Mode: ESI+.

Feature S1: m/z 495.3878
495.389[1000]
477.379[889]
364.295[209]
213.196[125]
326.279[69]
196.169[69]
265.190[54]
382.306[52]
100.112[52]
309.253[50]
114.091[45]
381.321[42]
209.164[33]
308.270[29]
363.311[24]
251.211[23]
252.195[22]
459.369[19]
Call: C27H51N4O4+; most likely C27H50N4O4 as [M+H]+. No structure assigned. (p = 0.90). tR 510 s.

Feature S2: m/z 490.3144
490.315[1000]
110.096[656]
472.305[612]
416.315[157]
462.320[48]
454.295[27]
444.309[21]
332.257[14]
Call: Composition C28H44NO6+; not identified further. (p = 1.00). tR 554 s.
Possible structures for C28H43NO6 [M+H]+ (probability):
  Borrelidin, CC1CC(C)CC(C)C(O)C(C#N)=CC=CCC(C2CCCC2C(=O)O)OC(=O)CC(O)C(C)C1 (0.14)
  other (0.86)

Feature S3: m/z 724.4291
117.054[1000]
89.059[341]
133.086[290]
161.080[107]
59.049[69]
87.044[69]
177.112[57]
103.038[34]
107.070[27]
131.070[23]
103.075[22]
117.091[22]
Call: C31H66NO17+; most likely C31H62O17 as [M+NH4]+. No structure assigned. (p = 0.96). tR 507 s.
Possible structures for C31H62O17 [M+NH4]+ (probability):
  COC(=O)COCCOCCOCCOCCOCCOCCOCCOCCOCCOCCOCCOCCOCCOCCO (0.44)
  O=C(O)CCOCCOCCOCCOCCOCCOCCOCCOCCOCCOCCOCCOCCOCCOCCO (0.09)
  other (0.47)

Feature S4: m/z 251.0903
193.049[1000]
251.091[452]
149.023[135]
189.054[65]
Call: Composition C13H15O5+; not identified further. (p = 0.99). tR 546 s.

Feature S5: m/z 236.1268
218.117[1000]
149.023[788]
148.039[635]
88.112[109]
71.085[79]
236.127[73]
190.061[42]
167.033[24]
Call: C13H18NO3+; most likely C13H17NO3 as [M+H]+. No structure assigned. (p = 1.00). tR 504 s.
Possible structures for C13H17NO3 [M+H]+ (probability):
  2-(2-methylbutylcarbamoyl)benzoic acid, CCC(C)CNC(=O)c1ccccc1C(=O)O (0.20)
  2-(3-methylbutylcarbamoyl)benzoic acid, CC(C)CCNC(=O)c1ccccc1C(=O)O (0.05)
  other (0.75)

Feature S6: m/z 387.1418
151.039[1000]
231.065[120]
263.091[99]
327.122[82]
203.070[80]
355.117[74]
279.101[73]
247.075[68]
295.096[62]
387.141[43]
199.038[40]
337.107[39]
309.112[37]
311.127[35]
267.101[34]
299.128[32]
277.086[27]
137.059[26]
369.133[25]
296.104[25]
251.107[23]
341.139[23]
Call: Composition C21H23O7+; not identified further. (p = 0.98). tR 559 s.

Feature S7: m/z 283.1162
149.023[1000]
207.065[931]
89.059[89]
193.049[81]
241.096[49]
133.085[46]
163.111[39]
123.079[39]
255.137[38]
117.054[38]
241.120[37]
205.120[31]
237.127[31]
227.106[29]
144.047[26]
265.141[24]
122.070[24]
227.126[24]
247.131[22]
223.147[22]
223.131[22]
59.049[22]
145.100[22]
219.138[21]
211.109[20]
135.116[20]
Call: C14H19O6+; most likely C14H18O6 as [M+H]+. No structure assigned. (p = 0.97). tR 516 s.
Possible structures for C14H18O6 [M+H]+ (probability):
  Bis(2-methoxyethyl) phthalate, COCCOC(=O)c1ccccc1C(=O)OCCOC (0.29)
  bis(2-hydroxypropyl) benzene-1,2-dicarboxylate, CC(O)COC(=O)c1ccccc1C(=O)OCC(C)O (0.20)
  bis(3-hydroxypropyl) benzene-1,2-dicarboxylate, O=C(OCCCO)c1ccccc1C(=O)OCCCO (0.10)
  other (0.41)

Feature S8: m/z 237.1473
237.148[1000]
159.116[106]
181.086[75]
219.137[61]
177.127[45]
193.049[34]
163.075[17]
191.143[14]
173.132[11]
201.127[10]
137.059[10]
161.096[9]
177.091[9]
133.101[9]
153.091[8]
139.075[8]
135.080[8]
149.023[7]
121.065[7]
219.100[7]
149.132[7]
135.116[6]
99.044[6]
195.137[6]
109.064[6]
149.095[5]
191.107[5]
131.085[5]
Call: Composition C14H21O3+; not identified further. (p = 1.00). tR 559 s.

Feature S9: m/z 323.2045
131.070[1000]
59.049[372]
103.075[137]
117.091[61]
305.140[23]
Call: C15H31O7+; most likely C15H30O7 as [M+H]+. No structure assigned. (p = 0.97). tR 482 s.
Possible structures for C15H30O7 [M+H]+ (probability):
  CC(O)COC(C)COC(C)COC(C)COC(C)C(=O)O (in silico) (0.16)
  CC(O)COC(C)COC(C)COC(C)COCCC(=O)O (0.03)
  other (0.81)

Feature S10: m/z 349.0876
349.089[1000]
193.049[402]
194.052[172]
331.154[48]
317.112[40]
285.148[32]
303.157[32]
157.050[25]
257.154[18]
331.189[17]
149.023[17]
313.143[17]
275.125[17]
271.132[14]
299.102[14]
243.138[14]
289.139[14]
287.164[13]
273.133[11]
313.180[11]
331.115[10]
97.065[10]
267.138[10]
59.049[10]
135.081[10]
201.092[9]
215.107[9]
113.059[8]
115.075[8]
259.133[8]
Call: C15H18NaO8+; most likely C15H18O8 as [M+Na]+. No structure assigned. Another ion of the same compound would help confirm this. (p = 0.91). tR 531 s.

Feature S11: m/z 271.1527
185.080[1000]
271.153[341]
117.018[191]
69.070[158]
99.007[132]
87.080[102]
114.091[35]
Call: Tentative composition C14H23O5+. (p = 0.57). tR 549 s.

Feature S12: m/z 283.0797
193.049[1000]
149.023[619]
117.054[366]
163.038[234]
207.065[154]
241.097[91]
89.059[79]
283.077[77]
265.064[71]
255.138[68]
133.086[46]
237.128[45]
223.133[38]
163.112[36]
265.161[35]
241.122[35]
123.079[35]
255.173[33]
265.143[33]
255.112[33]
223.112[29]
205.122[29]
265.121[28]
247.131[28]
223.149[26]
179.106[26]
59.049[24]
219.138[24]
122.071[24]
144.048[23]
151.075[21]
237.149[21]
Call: C13H15O7+; most likely C13H14O7 as [M+H]+. No structure assigned. Likely class: Benzene and substituted derivatives. (p = 0.94). tR 511 s.

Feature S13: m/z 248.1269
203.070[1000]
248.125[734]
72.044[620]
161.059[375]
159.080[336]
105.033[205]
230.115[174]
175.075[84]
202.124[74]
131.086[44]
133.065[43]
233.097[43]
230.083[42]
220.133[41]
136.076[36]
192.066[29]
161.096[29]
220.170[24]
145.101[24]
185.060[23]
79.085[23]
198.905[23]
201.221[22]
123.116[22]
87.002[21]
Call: C14H18NO3+; most likely C14H17NO3 as [M+H]+. No structure assigned. (p = 0.77). tR 486 s.

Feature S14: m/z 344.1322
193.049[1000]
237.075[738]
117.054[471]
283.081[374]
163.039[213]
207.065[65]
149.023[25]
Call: C15H22NO8+; most likely C15H18O8 as [M+NH4]+. No structure assigned. (p = 0.98). tR 531 s.

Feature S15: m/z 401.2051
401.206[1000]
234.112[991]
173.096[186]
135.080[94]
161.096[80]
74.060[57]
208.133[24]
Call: C22H29N2O5+; most likely C22H28N2O5 as [M+H]+. No structure assigned. (p = 0.88). tR 479 s.
Possible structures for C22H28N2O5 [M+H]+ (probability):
  CC(Cc1ccc(OCC2CNC(=O)O2)cc1)NCC(O)COc1ccccc1 (in silico) (0.20)
  other (0.80)

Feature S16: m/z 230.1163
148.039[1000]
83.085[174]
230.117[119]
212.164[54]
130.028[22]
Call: Composition C14H16NO2+; not identified further. (p = 1.00). tR 513 s.
Possible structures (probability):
  2-cyclohexylisoindole-1,3-dione, O=C1c2ccccc2C(=O)N1C1CCCCC1 as [M+H]+ (0.46)
  2-(cyclohexylcarbamoyl)benzoic acid, O=C(O)c1ccccc1C(=O)NC1CCCCC1 as [M+H-H2O]+ (0.03)
  other (0.51)

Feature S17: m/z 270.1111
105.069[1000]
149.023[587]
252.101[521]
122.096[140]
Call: C16H16NO3+; most likely C16H15NO3 as [M+H]+. No structure assigned. Likely class: Benzene and substituted derivatives. (p = 1.00). tR 560 s.
Possible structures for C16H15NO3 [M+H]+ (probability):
  N-Phenethyl-phthalamic acid, O=C(O)c1ccccc1C(=O)NCCc1ccccc1 (0.48)
  other (0.52)

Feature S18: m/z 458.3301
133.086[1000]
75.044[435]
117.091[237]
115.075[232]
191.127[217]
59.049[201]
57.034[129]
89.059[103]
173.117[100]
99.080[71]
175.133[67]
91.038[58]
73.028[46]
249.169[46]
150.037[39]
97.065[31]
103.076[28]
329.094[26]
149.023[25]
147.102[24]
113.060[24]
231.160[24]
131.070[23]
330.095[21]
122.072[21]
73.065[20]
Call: C21H48NO9+; most likely C21H44O9 as [M+NH4]+. No structure assigned. (p = 0.91). tR 551 s.
Possible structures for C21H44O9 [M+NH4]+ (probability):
  CC(O)COC(C)COCC(COCC(C)OCC(C)O)OCC(C)OCC(C)O (0.18)
  CC(CO)OCC(C)OCC(C)OCC(C)OCC(C)OCC(C)OCC(O)CO (0.11)
  other (0.71)

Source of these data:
Source given for the study: environmental samples
Acquired on: LTQ Orbitrap Elite
Extract: solid phase extraction, PPL 200 mg
Material: bulk seawater dissolved organic matter
Data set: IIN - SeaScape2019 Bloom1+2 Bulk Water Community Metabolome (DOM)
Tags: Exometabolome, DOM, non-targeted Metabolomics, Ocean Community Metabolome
